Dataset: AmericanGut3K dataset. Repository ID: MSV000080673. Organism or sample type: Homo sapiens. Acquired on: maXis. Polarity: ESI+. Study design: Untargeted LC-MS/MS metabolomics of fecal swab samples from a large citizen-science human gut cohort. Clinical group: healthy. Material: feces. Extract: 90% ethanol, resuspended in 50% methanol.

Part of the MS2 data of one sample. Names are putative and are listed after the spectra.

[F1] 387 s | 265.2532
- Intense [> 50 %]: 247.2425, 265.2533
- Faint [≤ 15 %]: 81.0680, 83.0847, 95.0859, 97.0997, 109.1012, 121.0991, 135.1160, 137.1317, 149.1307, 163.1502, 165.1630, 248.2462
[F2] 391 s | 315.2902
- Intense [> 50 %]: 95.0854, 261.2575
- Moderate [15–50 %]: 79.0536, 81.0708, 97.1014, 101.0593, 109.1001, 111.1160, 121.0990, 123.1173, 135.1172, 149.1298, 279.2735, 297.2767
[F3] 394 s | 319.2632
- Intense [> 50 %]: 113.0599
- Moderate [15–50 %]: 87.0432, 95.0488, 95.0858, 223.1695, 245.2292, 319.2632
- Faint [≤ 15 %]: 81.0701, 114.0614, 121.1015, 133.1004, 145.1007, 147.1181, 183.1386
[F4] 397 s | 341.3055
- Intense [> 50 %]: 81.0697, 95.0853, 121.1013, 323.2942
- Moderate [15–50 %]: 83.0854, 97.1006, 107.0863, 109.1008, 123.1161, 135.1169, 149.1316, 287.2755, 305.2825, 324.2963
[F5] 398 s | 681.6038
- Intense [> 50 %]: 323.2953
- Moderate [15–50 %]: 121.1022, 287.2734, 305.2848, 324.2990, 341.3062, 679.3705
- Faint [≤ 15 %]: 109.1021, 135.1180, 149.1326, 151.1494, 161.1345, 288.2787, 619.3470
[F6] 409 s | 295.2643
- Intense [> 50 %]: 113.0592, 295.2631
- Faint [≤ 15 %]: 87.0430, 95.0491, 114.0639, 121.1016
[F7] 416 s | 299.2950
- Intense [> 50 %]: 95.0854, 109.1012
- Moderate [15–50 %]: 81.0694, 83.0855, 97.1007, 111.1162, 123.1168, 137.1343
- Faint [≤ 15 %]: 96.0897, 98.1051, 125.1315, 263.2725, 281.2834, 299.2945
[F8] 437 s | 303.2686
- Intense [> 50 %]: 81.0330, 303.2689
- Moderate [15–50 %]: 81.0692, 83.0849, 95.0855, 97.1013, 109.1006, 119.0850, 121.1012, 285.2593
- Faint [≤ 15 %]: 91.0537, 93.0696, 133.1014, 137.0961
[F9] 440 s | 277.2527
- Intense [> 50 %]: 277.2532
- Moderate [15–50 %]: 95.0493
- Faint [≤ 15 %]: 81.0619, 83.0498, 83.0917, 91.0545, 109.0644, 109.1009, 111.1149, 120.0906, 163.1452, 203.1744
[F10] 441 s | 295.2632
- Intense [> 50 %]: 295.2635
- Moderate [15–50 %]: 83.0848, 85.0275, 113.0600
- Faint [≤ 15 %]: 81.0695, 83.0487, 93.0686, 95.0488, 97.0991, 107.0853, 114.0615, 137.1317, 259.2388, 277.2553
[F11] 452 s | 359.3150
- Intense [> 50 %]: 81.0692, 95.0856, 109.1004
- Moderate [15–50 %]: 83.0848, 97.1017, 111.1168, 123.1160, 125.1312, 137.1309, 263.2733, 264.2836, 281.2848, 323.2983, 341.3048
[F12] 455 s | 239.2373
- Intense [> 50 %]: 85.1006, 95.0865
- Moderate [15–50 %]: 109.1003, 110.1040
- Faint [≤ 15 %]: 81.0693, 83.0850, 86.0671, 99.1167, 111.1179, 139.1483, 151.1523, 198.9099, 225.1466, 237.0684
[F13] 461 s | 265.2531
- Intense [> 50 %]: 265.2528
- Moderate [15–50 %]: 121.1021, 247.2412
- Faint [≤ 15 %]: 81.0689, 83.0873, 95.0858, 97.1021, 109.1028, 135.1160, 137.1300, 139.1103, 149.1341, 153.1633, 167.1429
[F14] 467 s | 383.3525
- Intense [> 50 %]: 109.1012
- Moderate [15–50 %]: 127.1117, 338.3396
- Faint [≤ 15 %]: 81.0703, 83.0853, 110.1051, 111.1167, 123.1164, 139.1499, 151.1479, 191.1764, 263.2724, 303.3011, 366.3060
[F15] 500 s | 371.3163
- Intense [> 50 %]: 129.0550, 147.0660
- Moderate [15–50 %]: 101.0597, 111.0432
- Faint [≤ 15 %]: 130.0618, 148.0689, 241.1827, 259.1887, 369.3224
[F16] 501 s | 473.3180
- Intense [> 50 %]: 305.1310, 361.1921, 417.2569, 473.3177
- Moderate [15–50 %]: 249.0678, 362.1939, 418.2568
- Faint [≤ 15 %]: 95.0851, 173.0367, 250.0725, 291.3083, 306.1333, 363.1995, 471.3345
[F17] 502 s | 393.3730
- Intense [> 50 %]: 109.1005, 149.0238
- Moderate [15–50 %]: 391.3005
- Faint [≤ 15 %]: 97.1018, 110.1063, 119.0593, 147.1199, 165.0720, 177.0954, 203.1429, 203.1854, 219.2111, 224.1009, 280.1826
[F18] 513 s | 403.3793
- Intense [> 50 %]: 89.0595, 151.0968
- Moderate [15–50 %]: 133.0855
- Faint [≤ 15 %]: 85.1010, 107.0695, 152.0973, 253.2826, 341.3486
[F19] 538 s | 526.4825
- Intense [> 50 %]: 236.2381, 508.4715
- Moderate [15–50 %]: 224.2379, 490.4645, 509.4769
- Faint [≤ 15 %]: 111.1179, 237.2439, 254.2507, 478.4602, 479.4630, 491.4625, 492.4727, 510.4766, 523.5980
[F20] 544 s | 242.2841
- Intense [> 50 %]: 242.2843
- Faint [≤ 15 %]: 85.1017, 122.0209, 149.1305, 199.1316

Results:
F1 (265.2532): Ion formula C18H33O+; adduct and structure open. (p = 1.00).
Fragment ions: m/z 265.2533 C18H33O+ precursor; m/z 247.2425 C18H31+ (loss of H2O); m/z 165.1630 C12H21+; m/z 137.1317 C10H17+; m/z 135.1160 C10H15+; m/z 109.1012 C8H13+; m/z 95.0859 C7H11+; m/z 83.0847 C6H11+
F2 (315.2902): Ion formula C19H39O3+; adduct and structure open. This ion alone may not settle the call. (p = 0.97).
Fragment ions: m/z 261.2575 C19H33+ (loss of 3 H2O); m/z 135.1172 C10H15+; m/z 123.1173 C9H15+; m/z 111.1160 C8H15+; m/z 101.0593 C5H9O2+; m/z 97.1014 C7H13+; m/z 95.0854 C7H11+; m/z 81.0708 C6H9+; m/z 79.0536 C6H7+
F3 (319.2632): Ion formula C21H35O2+; adduct and structure open. (p = 1.00).
Fragment ions: m/z 319.2632 C21H35O2+ precursor; m/z 223.1695 C14H23O2+ (loss of C7H12); m/z 183.1386 C11H19O2+; m/z 145.1007 C11H13+; m/z 133.1004 C10H13+; m/z 121.1015 C9H13+; m/z 113.0599 C6H9O2+; m/z 95.0858 C7H11+; m/z 95.0488 C6H7O+; m/z 87.0432 C4H7O2+; m/z 81.0701 C6H9+
F4 (341.3055): Ion formula C21H41O3+; adduct and structure open. (p = 1.00).
Fragment ions: m/z 323.2942 C21H39O2+ (loss of H2O); m/z 149.1316 C11H17+; m/z 135.1169 C10H15+; m/z 123.1161 C9H15+; m/z 121.1013 C9H13+; m/z 109.1008 C8H13+; m/z 107.0863 C8H11+; m/z 97.1006 C7H13+; m/z 95.0853 C7H11+; m/z 83.0854 C6H11+; m/z 81.0697 C6H9+
F5 (681.6038): Ion formula C42H81O6+; adduct and structure open. (p = 0.98).
Fragment ions: m/z 341.3062 C21H41O3+; m/z 323.2953 C21H39O2+; m/z 305.2848 C21H37O+; m/z 287.2734 C21H35+; m/z 149.1326 C11H17+; m/z 121.1022 C9H13+; m/z 109.1021 C8H13+
F6 (295.2643): Ion formula C19H35O2+; adduct and structure open. (p = 0.99).
Candidates for C19H34O2 [M+H]+, with the chance of each: tridecyl (2E,4E)-hexa-2,4-dienoate, CC=CC=CC(=O)OCCCCCCCCCCCCC 18%; something else 82%
Fragment ions: m/z 295.2631 C19H35O2+ precursor; m/z 121.1016 C9H13+; m/z 113.0592 C6H9O2+; m/z 95.0491 C6H7O+
F7 (299.2950): Ion formula C19H39O2+; adduct and structure open. (p = 1.00).
Fragment ions: m/z 299.2945 C19H39O2+ precursor; m/z 281.2834 C19H37O+ (loss of H2O); m/z 263.2725 C19H35+ (loss of 2 H2O); m/z 123.1168 C9H15+; m/z 111.1162 C8H15+; m/z 109.1012 C8H13+; m/z 97.1007 C7H13+; m/z 95.0854 C7H11+; m/z 83.0855 C6H11+; m/z 81.0694 C6H9+
F8 (303.2686): Ion formula C21H35O+; adduct and structure open. (p = 1.00).
Candidates for C21H34O [M+H]+, with the chance of each: 2-[(8Z,11Z)-heptadeca-8,11-dienyl]furan, CCCCCC=CCC=CCCCCCCCc1ccco1 11%; something else 89%
Fragment ions: m/z 303.2689 C21H35O+ precursor; m/z 137.0961 C9H13O+; m/z 133.1014 C10H13+; m/z 121.1012 C9H13+; m/z 119.0850 C9H11+; m/z 109.1006 C8H13+; m/z 97.1013 C7H13+; m/z 95.0855 C7H11+; m/z 93.0696 C7H9+; m/z 91.0537 C7H7+; m/z 83.0849 C6H11+; m/z 81.0692 C6H9+; m/z 81.0330 C5H5O+
F9 (277.2527): Ion C19H33O+, likely [M+H]+ of C19H32O; structure open.
Candidates for C19H32O [M+H]+, with the chance of each: 3-tridecylphenol, CCCCCCCCCCCCCc1cccc(O)c1 37%; 2-[(E)-pentadec-1-enyl]furan, CCCCCCCCCCCCCC=Cc1ccco1 10%; something else 53%
Fragment ions: m/z 277.2532 C19H33O+ precursor; m/z 109.1009 C8H13+; m/z 109.0644 C7H9O+; m/z 95.0493 C6H7O+; m/z 91.0545 C7H7+; m/z 83.0498 C5H7O+
F10 (295.2632): Ion formula C19H35O2+; adduct and structure open. (p = 0.99).
Fragment ions: m/z 295.2635 C19H35O2+ precursor; m/z 137.1317 C10H17+; m/z 113.0600 C6H9O2+; m/z 107.0853 C8H11+; m/z 95.0488 C6H7O+; m/z 85.0275 C4H5O2+; m/z 83.0848 C6H11+; m/z 83.0487 C5H7O+; m/z 81.0695 C6H9+
F11 (359.3150): Ion C21H43O4+, likely [M+H]+ of C21H42O4; structure open. Likely class: Fatty Acyls.
Candidates for C21H42O4 [M+H]+, with the chance of each: CCCCCCCCCCCCCCCC(O)CC(O)COC(C)=O (in silico) 15%; something else 85%
Fragment ions: m/z 341.3048 C21H41O3+ (loss of H2O); m/z 281.2848 C19H37O+ (loss of C2H6O3); m/z 263.2733 C19H35+ (loss of C2H8O4); m/z 123.1160 C9H15+; m/z 111.1168 C8H15+; m/z 109.1004 C8H13+; m/z 97.1017 C7H13+; m/z 95.0856 C7H11+; m/z 83.0848 C6H11+; m/z 81.0692 C6H9+
F12 (239.2373): Ion formula C16H31O+; adduct and structure open. This ion alone may not settle the call.
Fragment ions: m/z 139.1483 C10H19+; m/z 109.1003 C8H13+; m/z 99.1167 C7H15+; m/z 95.0865 C7H11+; m/z 85.1006 C6H13+; m/z 83.0850 C6H11+; m/z 81.0693 C6H9+
F13 (265.2531): Ion formula C18H33O+; adduct and structure open. (p = 1.00).
Fragment ions: m/z 265.2528 C18H33O+ precursor; m/z 247.2412 C18H31+ (loss of H2O); m/z 167.1429 C11H19O+ (loss of C7H14); m/z 153.1633 C11H21+; m/z 135.1160 C10H15+; m/z 121.1021 C9H13+; m/z 97.1021 C7H13+; m/z 95.0858 C7H11+
F14 (383.3525): Ion formula C24H47O3+; adduct and structure open. (p = 0.99).
Fragment ions: m/z 151.1479 C11H19+; m/z 127.1117 C8H15O+; m/z 123.1164 C9H15+; m/z 111.1167 C8H15+; m/z 109.1012 C8H13+; m/z 83.0853 C6H11+; m/z 81.0703 C6H9+
F15 (371.3163): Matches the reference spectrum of Di(2-ethylhexyl) adipate. Formula C22H42O4, ion [M+H]+, structure CCCCC(CC)COC(=O)CCCCC(=O)OCC(CC)CCCC.
Fragment ions: m/z 147.0660 C6H11O4+; m/z 129.0550 C6H9O3+; m/z 111.0432 C6H7O2+; m/z 101.0597 C5H9O2+
F16 (473.3180): Ion C29H46O3P+, likely [M+H]+ of C29H45O3P; structure open. (p = 0.93).
Candidates for C29H45O3P [M+H]+, with the chance of each: CC(C)(C)c1ccc(OP(C)(=O)Oc2ccc(C(C)(C)C)cc2C(C)(C)C)c(C(C)(C)C)c1 25%; bis(2,4-ditert-butylphenyl) methyl phosphite, COP(Oc1ccc(C(C)(C)C)cc1C(C)(C)C)Oc1ccc(C(C)(C)C)cc1C(C)(C)C 14%; Cc1cc(C(C)(C)C)c(OP(O)Oc2ccc(C(C)(C)C)cc2C(C)(C)C)c(C(C)(C)C)c1 11%; something else 50%
Fragment ions: m/z 473.3177 C29H46O3P+ precursor; m/z 417.2569 C25H38O3P+ (loss of C4H8); m/z 361.1921 C21H30O3P+; m/z 305.1310 C17H22O3P+; m/z 249.0678 C13H14O3P+; m/z 173.0367 C7H10O3P+; m/z 95.0851 C7H11+
F17 (393.3730): Ion formula C26H49O2+; adduct and structure open. (p = 0.92).
Fragment ions: m/z 219.2111 C16H27+; m/z 109.1005 C8H13+; m/z 97.1018 C7H13+
F18 (403.3793): Ion C24H51O4+, likely [M+H]+ of C24H50O4; structure open.
Candidates for C24H50O4 [M+H]+, with the chance of each: 2-[2-(2-octadecoxyethoxy)ethoxy]ethanol, CCCCCCCCCCCCCCCCCCOCCOCCOCCO 50%; something else 50%
Fragment ions: m/z 151.0968 C6H15O4+; m/z 107.0695 C4H11O3+; m/z 85.1010 C6H13+
F19 (526.4825): Ion formula C32H64NO4+; adduct and structure open.
Fragment ions: m/z 508.4715 C32H62NO3+ (loss of H2O); m/z 236.2381 C16H30N+; m/z 224.2379 C15H30N+
F20 (242.2841): Ion formula C16H36N+; adduct and structure open.
Fragment ions: m/z 242.2843 C16H36N+ precursor; m/z 85.1017 C6H13+
